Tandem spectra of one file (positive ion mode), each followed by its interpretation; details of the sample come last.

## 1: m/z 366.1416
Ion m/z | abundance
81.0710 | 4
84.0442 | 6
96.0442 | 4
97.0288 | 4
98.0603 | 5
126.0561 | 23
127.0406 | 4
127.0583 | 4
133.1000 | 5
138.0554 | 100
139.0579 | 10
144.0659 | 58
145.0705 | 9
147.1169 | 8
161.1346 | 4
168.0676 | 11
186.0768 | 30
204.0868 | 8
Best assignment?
The ion is C14H24NO10+. Class: Organooxygen compounds. tR 11.1 min.
Peaks:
m/z 84.0442 C4H6NO+
m/z 96.0442 C5H6NO+
m/z 97.0288 C5H5O2+
m/z 98.0603 C5H8NO+
m/z 126.0561 C6H8NO2+
m/z 138.0554 C7H8NO2+
m/z 144.0659 C6H10NO3+
m/z 147.1169 C11H15+
m/z 186.0768 C8H12NO4+
m/z 204.0868 C8H14NO5+

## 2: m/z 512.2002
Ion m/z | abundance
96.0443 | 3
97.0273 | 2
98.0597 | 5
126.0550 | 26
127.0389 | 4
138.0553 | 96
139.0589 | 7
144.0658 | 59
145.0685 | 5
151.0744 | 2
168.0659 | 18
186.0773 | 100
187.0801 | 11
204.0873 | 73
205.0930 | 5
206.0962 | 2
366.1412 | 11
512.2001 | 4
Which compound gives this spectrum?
[M+H-H2O]+ of Glycan Le-A Trisaccharide (C20H35NO15); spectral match. CC(=O)NC1C(O)OC(CO)C(OC2OC(C)C(O)C(O)C2O)C1OC1OC(CO)C(O)C(O)C1O Alternative with the same formula: Glycan A-Trisaccharide (CC(=O)NC1C(OC2C(O)C(CO)OC(O)C2OC2OC(C)C(O)C(O)C2O)OC(CO)C(O)C1O). Class: Organic oxygen compounds / Organooxygen compounds. tR 11.1 min.
Peaks:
m/z 126.0550 C6H8NO2+
m/z 127.0389 C6H7O3+
m/z 138.0553 C7H8NO2+
m/z 144.0658 C6H10NO3+
m/z 168.0659 C8H10NO3+
m/z 186.0773 C8H12NO4+
m/z 204.0873 C8H14NO5+
m/z 366.1412 C14H24NO10+
m/z 512.2001 C20H34NO14+ (precursor)

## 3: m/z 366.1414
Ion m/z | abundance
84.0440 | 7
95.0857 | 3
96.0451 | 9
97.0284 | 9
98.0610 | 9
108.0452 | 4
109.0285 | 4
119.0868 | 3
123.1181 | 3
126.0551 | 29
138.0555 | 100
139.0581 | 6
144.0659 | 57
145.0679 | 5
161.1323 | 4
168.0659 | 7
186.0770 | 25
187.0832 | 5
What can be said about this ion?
Glycan Lacto-N-biose, CC(=O)NC1C(O)OC(CO)C(O)C1OC1OC(CO)C(O)C(O)C1O or a close isomer (C14H25NO11, [M+H-H2O]+). Class: Organooxygen compounds. tR 11.1 min.
Peaks:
m/z 84.0440 C4H6NO+
m/z 96.0451 C5H6NO+
m/z 97.0284 C5H5O2+
m/z 98.0610 C5H8NO+
m/z 108.0452 C6H6NO+
m/z 109.0285 C6H5O2+
m/z 126.0551 C6H8NO2+
m/z 138.0555 C7H8NO2+
m/z 144.0659 C6H10NO3+
m/z 168.0659 C8H10NO3+
m/z 186.0770 C8H12NO4+
Chance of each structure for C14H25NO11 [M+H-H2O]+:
Glycan Lacto-N-biose, CC(=O)NC1C(O)OC(CO)C(O)C1OC1OC(CO)C(O)C(O)C1O 20%
Gal.beta.1-4GlcNAc, CC(=O)NC1C(O)OC(CO)C(OC2OC(CO)C(O)C(O)C2O)C1O 7%
GlcNAcbeta1-3Galbeta, CC(=O)NC1C(OC2C(O)C(O)OC(CO)C2O)OC(CO)C(O)C1O 5%
beta-Galp-(1->6)-GlcNAcp, CC(=O)NC1C(O)OC(COC2OC(CO)C(O)C(O)C2O)C(O)C1O 4%
beta-GalNAc-(1->4)-Gal, CC(=O)NC1C(OC2C(CO)OC(O)C(O)C2O)OC(CO)C(O)C1O 4%
something else 60%

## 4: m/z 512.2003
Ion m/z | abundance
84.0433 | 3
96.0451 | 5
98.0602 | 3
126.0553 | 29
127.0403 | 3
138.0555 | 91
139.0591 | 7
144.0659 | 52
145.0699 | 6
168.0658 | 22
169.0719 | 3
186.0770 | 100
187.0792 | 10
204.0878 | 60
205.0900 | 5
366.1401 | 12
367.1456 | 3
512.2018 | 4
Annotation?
[M+H-H2O]+, C20H35NO15, CC(=O)NC1C(O)OC(CO)C(OC2OC(C)C(O)C(O)C2O)C1OC1OC(CO)C(O)C(O)C1O, Glycan Le-A Trisaccharide [level 2] The spectrum does not separate it from Glycan Le-X Trisaccharide (CC(=O)NC1C(O)OC(CO)C(OC2OC(CO)C(O)C(O)C2O)C1OC1OC(C)C(O)C(O)C1O). Belongs to Organooxygen compounds. tR 11.1 min.
Peaks:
m/z 126.0553 C6H8NO2+
m/z 127.0403 C6H7O3+
m/z 138.0555 C7H8NO2+
m/z 144.0659 C6H10NO3+
m/z 168.0658 C8H10NO3+
m/z 186.0770 C8H12NO4+
m/z 204.0878 C8H14NO5+
m/z 366.1401 C14H24NO10+
m/z 512.2018 C20H34NO14+ (precursor)

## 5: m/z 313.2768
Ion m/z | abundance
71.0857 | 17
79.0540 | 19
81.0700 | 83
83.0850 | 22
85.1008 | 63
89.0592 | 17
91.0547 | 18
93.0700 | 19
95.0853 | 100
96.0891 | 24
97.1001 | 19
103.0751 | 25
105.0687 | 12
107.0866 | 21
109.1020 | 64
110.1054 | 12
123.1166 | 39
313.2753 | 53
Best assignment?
The ion is C19H37O3+. tR 11.1 min.
Peaks:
m/z 71.0857 C5H11+
m/z 79.0540 C6H7+
m/z 81.0700 C6H9+
m/z 83.0850 C6H11+
m/z 85.1008 C6H13+
m/z 91.0547 C7H7+
m/z 93.0700 C7H9+
m/z 95.0853 C7H11+
m/z 103.0751 C5H11O2+
m/z 107.0866 C8H11+
m/z 109.1020 C8H13+
m/z 123.1166 C9H15+
m/z 313.2753 C19H37O3+ (precursor)

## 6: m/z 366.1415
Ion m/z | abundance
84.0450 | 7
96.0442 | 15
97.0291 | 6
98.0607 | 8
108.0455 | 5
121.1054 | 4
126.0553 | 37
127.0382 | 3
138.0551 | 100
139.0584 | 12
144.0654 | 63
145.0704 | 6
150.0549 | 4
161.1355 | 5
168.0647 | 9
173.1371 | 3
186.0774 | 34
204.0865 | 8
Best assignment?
Glycan Lacto-N-biose, CC(=O)NC1C(O)OC(CO)C(O)C1OC1OC(CO)C(O)C(O)C1O or a close isomer (C14H25NO11, [M+H-H2O]+). Class: Organooxygen compounds. tR 11.1 min.
Peaks:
m/z 84.0450 C4H6NO+
m/z 96.0442 C5H6NO+
m/z 97.0291 C5H5O2+
m/z 98.0607 C5H8NO+
m/z 108.0455 C6H6NO+
m/z 126.0553 C6H8NO2+
m/z 138.0551 C7H8NO2+
m/z 144.0654 C6H10NO3+
m/z 150.0549 C8H8NO2+
m/z 186.0774 C8H12NO4+
m/z 204.0865 C8H14NO5+
Chance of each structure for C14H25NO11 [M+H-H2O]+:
Glycan Lacto-N-biose, CC(=O)NC1C(O)OC(CO)C(O)C1OC1OC(CO)C(O)C(O)C1O 20%
Gal.beta.1-4GlcNAc, CC(=O)NC1C(O)OC(CO)C(OC2OC(CO)C(O)C(O)C2O)C1O 7%
GlcNAcbeta1-3Galbeta, CC(=O)NC1C(OC2C(O)C(O)OC(CO)C2O)OC(CO)C(O)C1O 5%
beta-Galp-(1->6)-GlcNAcp, CC(=O)NC1C(O)OC(COC2OC(CO)C(O)C(O)C2O)C(O)C1O 4%
beta-GalNAc-(1->4)-Gal, CC(=O)NC1C(OC2C(CO)OC(O)C(O)C2O)OC(CO)C(O)C1O 4%
something else 60%

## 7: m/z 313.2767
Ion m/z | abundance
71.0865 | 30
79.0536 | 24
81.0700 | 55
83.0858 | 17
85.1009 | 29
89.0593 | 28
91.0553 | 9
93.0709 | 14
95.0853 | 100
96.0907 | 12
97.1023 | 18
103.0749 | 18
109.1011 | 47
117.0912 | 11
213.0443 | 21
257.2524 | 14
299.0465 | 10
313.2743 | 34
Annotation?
The ion is C19H37O3+. tR 11.1 min.
Peaks:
m/z 71.0865 C5H11+
m/z 79.0536 C6H7+
m/z 81.0700 C6H9+
m/z 83.0858 C6H11+
m/z 85.1009 C6H13+
m/z 91.0553 C7H7+
m/z 93.0709 C7H9+
m/z 95.0853 C7H11+
m/z 97.1023 C7H13+
m/z 103.0749 C5H11O2+
m/z 109.1011 C8H13+
m/z 117.0912 C6H13O2+
m/z 313.2743 C19H37O3+ (precursor)

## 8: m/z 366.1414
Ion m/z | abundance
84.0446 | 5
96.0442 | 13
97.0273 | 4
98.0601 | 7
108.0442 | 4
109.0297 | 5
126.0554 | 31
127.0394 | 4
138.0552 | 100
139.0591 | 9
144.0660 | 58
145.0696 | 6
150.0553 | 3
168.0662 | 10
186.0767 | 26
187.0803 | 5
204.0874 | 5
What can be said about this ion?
The ion is C14H24NO10+. Class: Organooxygen compounds. tR 11.2 min.
Peaks:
m/z 84.0446 C4H6NO+
m/z 96.0442 C5H6NO+
m/z 98.0601 C5H8NO+
m/z 108.0442 C6H6NO+
m/z 109.0297 C6H5O2+
m/z 126.0554 C6H8NO2+
m/z 127.0394 C6H7O3+
m/z 138.0552 C7H8NO2+
m/z 144.0660 C6H10NO3+
m/z 168.0662 C8H10NO3+
m/z 186.0767 C8H12NO4+
m/z 204.0874 C8H14NO5+

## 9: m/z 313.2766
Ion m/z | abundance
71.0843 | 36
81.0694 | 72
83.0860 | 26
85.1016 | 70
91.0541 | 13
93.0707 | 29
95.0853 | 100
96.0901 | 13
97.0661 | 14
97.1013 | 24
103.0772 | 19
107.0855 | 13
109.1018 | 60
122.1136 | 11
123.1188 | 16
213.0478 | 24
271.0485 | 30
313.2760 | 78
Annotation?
The ion is C19H37O3+. tR 11.2 min.
Peaks:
m/z 81.0694 C6H9+
m/z 83.0860 C6H11+
m/z 85.1016 C6H13+
m/z 91.0541 C7H7+
m/z 93.0707 C7H9+
m/z 95.0853 C7H11+
m/z 97.0661 C6H9O+
m/z 97.1013 C7H13+
m/z 107.0855 C8H11+
m/z 109.1018 C8H13+
m/z 313.2760 C19H37O3+ (precursor)

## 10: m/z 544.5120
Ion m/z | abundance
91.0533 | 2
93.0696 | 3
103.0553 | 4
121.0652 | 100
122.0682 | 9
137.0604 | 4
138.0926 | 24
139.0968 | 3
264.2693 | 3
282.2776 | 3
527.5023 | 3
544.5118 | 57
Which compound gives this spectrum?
C36H65NO2, seen as [M+H]+. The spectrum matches n-(4-Hydroxyphenethyl)octacosanamide, CCCCCCCCCCCCCCCCCCCCCCCCCCCC(=O)NCCc1ccc(O)cc1 (MSI level 2). Chain, branch and double-bond positions are not determined. (Benzenoids > Phenols). tR 11.2 min.
Peaks:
m/z 93.0696 C7H9+
m/z 103.0553 C8H7+
m/z 121.0652 C8H9O+
m/z 138.0926 C8H12NO+
m/z 544.5118 C36H66NO2+ (precursor)

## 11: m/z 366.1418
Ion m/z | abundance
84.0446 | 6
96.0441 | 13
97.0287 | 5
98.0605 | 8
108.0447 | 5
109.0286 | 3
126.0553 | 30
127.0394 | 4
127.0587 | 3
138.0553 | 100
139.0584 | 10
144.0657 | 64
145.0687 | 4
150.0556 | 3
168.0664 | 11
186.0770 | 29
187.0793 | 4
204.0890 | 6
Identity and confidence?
The ion is C14H24NO10+. Class: Organooxygen compounds. tR 11.2 min.
Peaks:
m/z 84.0446 C4H6NO+
m/z 96.0441 C5H6NO+
m/z 97.0287 C5H5O2+
m/z 98.0605 C5H8NO+
m/z 108.0447 C6H6NO+
m/z 126.0553 C6H8NO2+
m/z 127.0394 C6H7O3+
m/z 138.0553 C7H8NO2+
m/z 144.0657 C6H10NO3+
m/z 168.0664 C8H10NO3+
m/z 186.0770 C8H12NO4+

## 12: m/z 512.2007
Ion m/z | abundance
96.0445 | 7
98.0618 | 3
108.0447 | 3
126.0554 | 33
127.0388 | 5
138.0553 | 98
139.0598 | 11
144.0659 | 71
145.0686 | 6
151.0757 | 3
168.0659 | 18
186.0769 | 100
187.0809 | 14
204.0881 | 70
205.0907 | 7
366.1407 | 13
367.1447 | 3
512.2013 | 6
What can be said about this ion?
Neutral formula C20H35NO15 ([M+H-H2O]+); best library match Glycan Le-A Trisaccharide, SMILES CC(=O)NC1C(O)OC(CO)C(OC2OC(C)C(O)C(O)C2O)C1OC1OC(CO)C(O)C(O)C1O. The isomer Glycan A-Trisaccharide (CC(=O)NC1C(OC2C(O)C(CO)OC(O)C2OC2OC(C)C(O)C(O)C2O)OC(CO)C(O)C1O) fits about as well. Compound class: Organic oxygen compounds / Organooxygen compounds. tR 11.2 min.
Peaks:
m/z 126.0554 C6H8NO2+
m/z 127.0388 C6H7O3+
m/z 138.0553 C7H8NO2+
m/z 144.0659 C6H10NO3+
m/z 168.0659 C8H10NO3+
m/z 186.0769 C8H12NO4+
m/z 204.0881 C8H14NO5+
m/z 366.1407 C14H24NO10+
m/z 512.2013 C20H34NO14+ (precursor)

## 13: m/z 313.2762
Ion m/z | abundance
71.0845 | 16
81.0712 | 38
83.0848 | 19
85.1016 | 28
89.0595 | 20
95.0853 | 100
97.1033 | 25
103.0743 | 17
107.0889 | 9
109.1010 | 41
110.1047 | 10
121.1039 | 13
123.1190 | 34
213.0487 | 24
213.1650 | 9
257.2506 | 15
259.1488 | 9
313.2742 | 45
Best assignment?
The ion is C19H37O3+. tR 11.2 min.
Peaks:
m/z 81.0712 C6H9+
m/z 83.0848 C6H11+
m/z 85.1016 C6H13+
m/z 95.0853 C7H11+
m/z 109.1010 C8H13+
m/z 313.2742 C19H37O3+ (precursor)

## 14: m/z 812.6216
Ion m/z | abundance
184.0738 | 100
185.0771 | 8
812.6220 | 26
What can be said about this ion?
Lipid PC 38:3 (C46H86NO8P, [M+H]+); chains and positions are not fixed. tR 11.2 min.
Peaks:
m/z 184.0738 C5H15NO4P+
m/z 812.6220 C46H87NO8P+ (precursor)

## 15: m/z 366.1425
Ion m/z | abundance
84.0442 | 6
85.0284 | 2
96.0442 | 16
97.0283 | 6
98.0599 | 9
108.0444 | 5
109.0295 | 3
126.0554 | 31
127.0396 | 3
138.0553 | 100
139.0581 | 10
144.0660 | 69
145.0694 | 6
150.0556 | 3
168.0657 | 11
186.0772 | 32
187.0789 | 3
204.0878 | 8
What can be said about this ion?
The ion is C14H24NO10+. Class: Organooxygen compounds. tR 11.2 min.
Peaks:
m/z 84.0442 C4H6NO+
m/z 96.0442 C5H6NO+
m/z 97.0283 C5H5O2+
m/z 98.0599 C5H8NO+
m/z 108.0444 C6H6NO+
m/z 126.0554 C6H8NO2+
m/z 138.0553 C7H8NO2+
m/z 144.0660 C6H10NO3+
m/z 168.0657 C8H10NO3+
m/z 186.0772 C8H12NO4+
m/z 204.0878 C8H14NO5+

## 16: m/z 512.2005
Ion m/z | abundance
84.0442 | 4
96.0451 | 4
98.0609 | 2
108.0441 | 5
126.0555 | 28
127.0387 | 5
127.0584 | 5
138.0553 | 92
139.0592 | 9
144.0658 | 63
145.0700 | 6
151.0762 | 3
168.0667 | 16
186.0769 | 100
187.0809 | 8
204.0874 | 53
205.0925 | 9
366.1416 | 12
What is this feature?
[M+H-H2O]+, C20H35NO15, CC(=O)NC1C(O)OC(CO)C(OC2OC(C)C(O)C(O)C2O)C1OC1OC(CO)C(O)C(O)C1O, Glycan Le-A Trisaccharide [level 2] The isomer Glycan A-Trisaccharide (CC(=O)NC1C(OC2C(O)C(CO)OC(O)C2OC2OC(C)C(O)C(O)C2O)OC(CO)C(O)C1O) fits about as well. Belongs to Organic oxygen compounds > Organooxygen compounds. tR 11.2 min.
Peaks:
m/z 126.0555 C6H8NO2+
m/z 127.0387 C6H7O3+
m/z 138.0553 C7H8NO2+
m/z 144.0658 C6H10NO3+
m/z 168.0667 C8H10NO3+
m/z 186.0769 C8H12NO4+
m/z 204.0874 C8H14NO5+
m/z 366.1416 C14H24NO10+

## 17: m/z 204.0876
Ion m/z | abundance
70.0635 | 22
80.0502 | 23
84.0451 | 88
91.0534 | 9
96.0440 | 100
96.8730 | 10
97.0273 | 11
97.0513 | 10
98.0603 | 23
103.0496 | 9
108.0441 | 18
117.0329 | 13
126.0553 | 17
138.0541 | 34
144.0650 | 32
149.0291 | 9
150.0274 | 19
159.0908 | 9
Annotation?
The ion is C8H14NO5+. Possibly formed in the source. tR 11.2 min.
Peaks:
m/z 80.0502 C5H6N+
m/z 84.0451 C4H6NO+
m/z 96.0440 C5H6NO+
m/z 98.0603 C5H8NO+
m/z 108.0441 C6H6NO+ (C2H8O4 lost)
m/z 126.0553 C6H8NO2+ (C2H6O3 lost)
m/z 144.0650 C6H10NO3+ (C2H4O2 lost)

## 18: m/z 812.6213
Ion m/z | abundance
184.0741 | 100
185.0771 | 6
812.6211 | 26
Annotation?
[M+H]+ of PC 38:3, C46H86NO8P (rule-based lipid annotation). tR 11.2 min.
Peaks:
m/z 184.0741 C5H15NO4P+
m/z 812.6211 C46H87NO8P+ (precursor)

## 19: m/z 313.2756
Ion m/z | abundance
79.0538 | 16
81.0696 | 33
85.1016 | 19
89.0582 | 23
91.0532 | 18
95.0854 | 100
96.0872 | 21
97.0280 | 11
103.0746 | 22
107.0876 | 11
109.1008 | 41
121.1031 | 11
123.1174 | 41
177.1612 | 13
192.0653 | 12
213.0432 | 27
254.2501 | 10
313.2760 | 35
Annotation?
The ion is C19H37O3+. tR 11.3 min.
Peaks:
m/z 79.0538 C6H7+
m/z 81.0696 C6H9+
m/z 85.1016 C6H13+
m/z 95.0854 C7H11+
m/z 97.0280 C5H5O2+
m/z 109.1008 C8H13+
m/z 123.1174 C9H15+
m/z 313.2760 C19H37O3+ (precursor)

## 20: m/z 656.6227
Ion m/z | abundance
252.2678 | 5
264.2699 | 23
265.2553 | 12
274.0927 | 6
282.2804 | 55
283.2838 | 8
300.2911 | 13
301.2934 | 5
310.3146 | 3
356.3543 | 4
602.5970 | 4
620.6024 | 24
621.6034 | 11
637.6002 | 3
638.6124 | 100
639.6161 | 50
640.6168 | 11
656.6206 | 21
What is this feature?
Likely formula C40H81NO5 ([M+H]+, ion C40H82NO5+). Class: Sphingolipids. tR 11.3 min.
Peaks:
m/z 252.2678 C17H34N+
m/z 264.2699 C18H34N+
m/z 265.2553 C18H33O+
m/z 282.2804 C18H36NO+
m/z 300.2911 C18H38NO2+
m/z 356.3543 C22H46NO2+
m/z 620.6024 C40H78NO3+ (2 H2O lost)
m/z 638.6124 C40H80NO4+ (H2O lost)
m/z 656.6206 C40H82NO5+ (precursor)

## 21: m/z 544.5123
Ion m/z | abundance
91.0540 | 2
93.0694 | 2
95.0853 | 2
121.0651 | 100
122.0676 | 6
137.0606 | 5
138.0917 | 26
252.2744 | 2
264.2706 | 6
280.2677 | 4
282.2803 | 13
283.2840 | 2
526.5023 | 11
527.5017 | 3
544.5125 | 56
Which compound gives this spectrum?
The ion is C36H66NO2+. Class: Phenols. tR 11.3 min.
Peaks:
m/z 121.0651 C8H9O+
m/z 137.0606 C8H9O2+
m/z 138.0917 C8H12NO+
m/z 264.2706 C18H34N+
m/z 282.2803 C18H36NO+
m/z 526.5023 C36H64NO+ (H2O lost)
m/z 544.5125 C36H66NO2+ (precursor)

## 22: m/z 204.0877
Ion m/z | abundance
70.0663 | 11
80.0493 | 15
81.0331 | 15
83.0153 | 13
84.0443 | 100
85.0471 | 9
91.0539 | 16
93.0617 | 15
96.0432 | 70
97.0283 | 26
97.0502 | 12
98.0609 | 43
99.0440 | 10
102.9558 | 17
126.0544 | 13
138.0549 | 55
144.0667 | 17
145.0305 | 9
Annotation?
The ion is C8H14NO5+. Possibly formed in the source. tR 11.3 min.
Peaks:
m/z 70.0663 C4H8N+
m/z 80.0493 C5H6N+
m/z 81.0331 C5H5O+
m/z 84.0443 C4H6NO+
m/z 91.0539 C7H7+
m/z 97.0283 C5H5O2+
m/z 98.0609 C5H8NO+
m/z 99.0440 C5H7O2+
m/z 126.0544 C6H8NO2+ (C2H6O3 lost)
m/z 138.0549 C7H8NO2+ (CH6O3 lost)
m/z 144.0667 C6H10NO3+ (C2H4O2 lost)

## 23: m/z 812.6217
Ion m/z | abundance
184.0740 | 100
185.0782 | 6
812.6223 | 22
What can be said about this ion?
Lipid PC 38:3 (C46H86NO8P, [M+H]+); chains and positions are not fixed. tR 11.3 min.
Peaks:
m/z 184.0740 C5H15NO4P+
m/z 812.6223 C46H87NO8P+ (precursor)

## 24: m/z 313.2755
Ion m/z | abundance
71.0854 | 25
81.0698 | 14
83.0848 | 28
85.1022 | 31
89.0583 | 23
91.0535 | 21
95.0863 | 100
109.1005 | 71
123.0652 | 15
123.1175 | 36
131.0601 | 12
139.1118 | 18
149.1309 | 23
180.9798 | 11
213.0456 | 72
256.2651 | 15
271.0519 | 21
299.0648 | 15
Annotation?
The ion is C19H37O3+. tR 11.3 min.
Peaks:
m/z 71.0854 C5H11+
m/z 81.0698 C6H9+
m/z 83.0848 C6H11+
m/z 85.1022 C6H13+
m/z 91.0535 C7H7+
m/z 95.0863 C7H11+
m/z 109.1005 C8H13+
m/z 123.1175 C9H15+
m/z 139.1118 C9H15O+

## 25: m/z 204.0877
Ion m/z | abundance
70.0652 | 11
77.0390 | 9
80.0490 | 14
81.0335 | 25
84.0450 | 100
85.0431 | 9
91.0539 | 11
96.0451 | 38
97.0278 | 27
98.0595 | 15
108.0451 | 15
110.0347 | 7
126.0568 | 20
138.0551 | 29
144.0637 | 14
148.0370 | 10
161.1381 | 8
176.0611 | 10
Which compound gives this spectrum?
The ion is C8H14NO5+. Possibly formed in the source. tR 11.3 min.
Peaks:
m/z 70.0652 C4H8N+
m/z 77.0390 C6H5+
m/z 80.0490 C5H6N+
m/z 81.0335 C5H5O+
m/z 84.0450 C4H6NO+
m/z 91.0539 C7H7+
m/z 96.0451 C5H6NO+
m/z 97.0278 C5H5O2+
m/z 98.0595 C5H8NO+
m/z 108.0451 C6H6NO+ (C2H8O4 lost)
m/z 138.0551 C7H8NO2+ (CH6O3 lost)

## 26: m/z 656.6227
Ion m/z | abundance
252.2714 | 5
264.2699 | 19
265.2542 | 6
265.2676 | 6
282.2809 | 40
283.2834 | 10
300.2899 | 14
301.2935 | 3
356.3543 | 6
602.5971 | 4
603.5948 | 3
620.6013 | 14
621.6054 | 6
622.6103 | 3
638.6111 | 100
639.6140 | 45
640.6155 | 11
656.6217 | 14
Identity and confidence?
Likely formula C40H81NO5 ([M+H]+, ion C40H82NO5+). Class: Sphingolipids. tR 11.3 min.
Peaks:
m/z 264.2699 C18H34N+
m/z 265.2542 C18H33O+
m/z 282.2809 C18H36NO+
m/z 300.2899 C18H38NO2+
m/z 356.3543 C22H46NO2+
m/z 620.6013 C40H78NO3+ (2 H2O lost)
m/z 638.6111 C40H80NO4+ (H2O lost)
m/z 656.6217 C40H82NO5+ (precursor)

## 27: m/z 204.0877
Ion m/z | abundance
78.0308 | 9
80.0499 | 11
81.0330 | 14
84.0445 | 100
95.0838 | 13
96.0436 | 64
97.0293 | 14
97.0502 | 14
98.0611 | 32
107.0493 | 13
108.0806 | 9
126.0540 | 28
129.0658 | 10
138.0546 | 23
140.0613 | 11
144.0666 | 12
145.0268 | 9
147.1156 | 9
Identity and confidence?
The ion is C8H14NO5+. Possibly formed in the source. tR 11.3 min.
Peaks:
m/z 80.0499 C5H6N+
m/z 81.0330 C5H5O+
m/z 84.0445 C4H6NO+
m/z 97.0293 C5H5O2+
m/z 98.0611 C5H8NO+
m/z 107.0493 C7H7O+ (CH7NO4 lost)
m/z 108.0806 C7H10N+ (CH4O5 lost)
m/z 138.0546 C7H8NO2+ (CH6O3 lost)
m/z 144.0666 C6H10NO3+ (C2H4O2 lost)

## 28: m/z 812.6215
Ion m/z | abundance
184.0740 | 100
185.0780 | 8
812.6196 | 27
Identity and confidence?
Lipid PC 38:3 (C46H86NO8P, [M+H]+); chains and positions are not fixed. tR 11.3 min.
Peaks:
m/z 184.0740 C5H15NO4P+
m/z 812.6196 C46H87NO8P+ (precursor)

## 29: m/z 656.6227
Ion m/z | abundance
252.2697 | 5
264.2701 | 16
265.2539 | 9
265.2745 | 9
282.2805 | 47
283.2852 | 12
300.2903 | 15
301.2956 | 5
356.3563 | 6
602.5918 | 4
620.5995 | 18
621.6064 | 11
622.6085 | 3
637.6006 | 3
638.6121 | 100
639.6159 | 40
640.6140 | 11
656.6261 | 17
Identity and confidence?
Likely formula C40H81NO5 ([M+H]+, ion C40H82NO5+). Class: Sphingolipids. tR 11.3 min.
Peaks:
m/z 252.2697 C17H34N+
m/z 264.2701 C18H34N+
m/z 265.2539 C18H33O+
m/z 282.2805 C18H36NO+
m/z 300.2903 C18H38NO2+
m/z 620.5995 C40H78NO3+ (2 H2O lost)
m/z 638.6121 C40H80NO4+ (H2O lost)
m/z 656.6261 C40H82NO5+ (precursor)
